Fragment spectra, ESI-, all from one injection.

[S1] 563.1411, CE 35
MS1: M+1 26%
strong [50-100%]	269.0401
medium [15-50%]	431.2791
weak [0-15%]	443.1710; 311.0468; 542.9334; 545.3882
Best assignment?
C26H27O14-; most likely C26H28O14 as [M-H]-. No structure assigned. Elutes at 85.3 min.
Possible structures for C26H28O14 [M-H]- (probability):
- Apiin, O=c1cc(-c2ccc(O)cc2)oc2cc(OC3OC(CO)C(O)C(O)C3OC3OCC(O)(CO)C3O)cc(O)c12 (0.28)
- Ambocin, O=c1c(-c2ccc(O)cc2)coc2cc(OC3OC(COC4OCC(O)(CO)C4O)C(O)C(O)C3O)cc(O)c12 (0.05)
- something else (0.67)

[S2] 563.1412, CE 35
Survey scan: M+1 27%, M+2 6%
strong [50-100%]	269.0468 [C15H9O5-]
weak [0-15%]	431.2601; 443.1248; 519.4811; 544.5067
Which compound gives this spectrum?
C26H27O14-; most likely C26H28O14 as [M-H]-. No structure assigned. Elutes at 98.1 min.
Possible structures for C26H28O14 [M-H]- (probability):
- Apiin, O=c1cc(-c2ccc(O)cc2)oc2cc(OC3OC(CO)C(O)C(O)C3OC3OCC(O)(CO)C3O)cc(O)c12 (0.20)
- 7-O-[beta-arabinopyranosyl-(1->6)-glucosyl]apigenin, O=c1cc(-c2ccc(O)cc2)oc2cc(OC3OC(COC4OCC(O)C(O)C4O)C(O)C(O)C3O)cc(O)c12 (0.03)
- something else (0.77)

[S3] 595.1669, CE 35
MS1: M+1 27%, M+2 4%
strong [50-100%]	355.1689; 385.1196; 475.1597 [C24H27O10- (loss of C3H4O5)]
medium [15-50%]	415.1627 [C19H27O10- (loss of C8H4O5)]; 505.2058; 457.2729; 487.1481
weak [0-15%]	577.2145; 367.1611; 559.3187; 397.2410; 427.1503
What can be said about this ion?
Ion formula C27H31O15-; adduct and structure open. Elutes at 36.2 min.

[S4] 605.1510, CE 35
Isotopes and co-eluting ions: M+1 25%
strong [50-100%]	269.0514 [C8H13O10-]; 563.1401 [C26H27O14- (loss of C2H2O)]
medium [15-50%]	473.1602; 545.1688
weak [0-15%]	443.1896; 311.1658 [C20H23O3-]
What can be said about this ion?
C28H29O15-; most likely C28H30O15 as [M-H]-. No structure assigned. Elutes at 57.9 min.
Possible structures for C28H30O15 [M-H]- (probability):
- 6''-Acetylapiin, CC(=O)OCC1OC(Oc2cc(O)c3c(=O)cc(-c4ccc(O)cc4)oc3c2)C(OC2OCC(O)(CO)C2O)C(O)C1O (0.07)
- CC(=O)OC1C(Oc2cc(O)c3c(=O)cc(-c4ccc(O)cc4)oc3c2)OC(COC2OCC(O)(CO)C2O)C(O)C1O (0.05)
- something else (0.88)

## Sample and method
Listed for the study as a whole: Petroselinum crispum, blank sample
MS platform: LTQ-FT (Thermo Fisher Scientific)
Sample: tissue: shoot; cultivar: Paramount; treatment: greenhouse grown, 34S labeled; organism: Petroselinum crispum
Dataset: LC-MS analysis of parsley
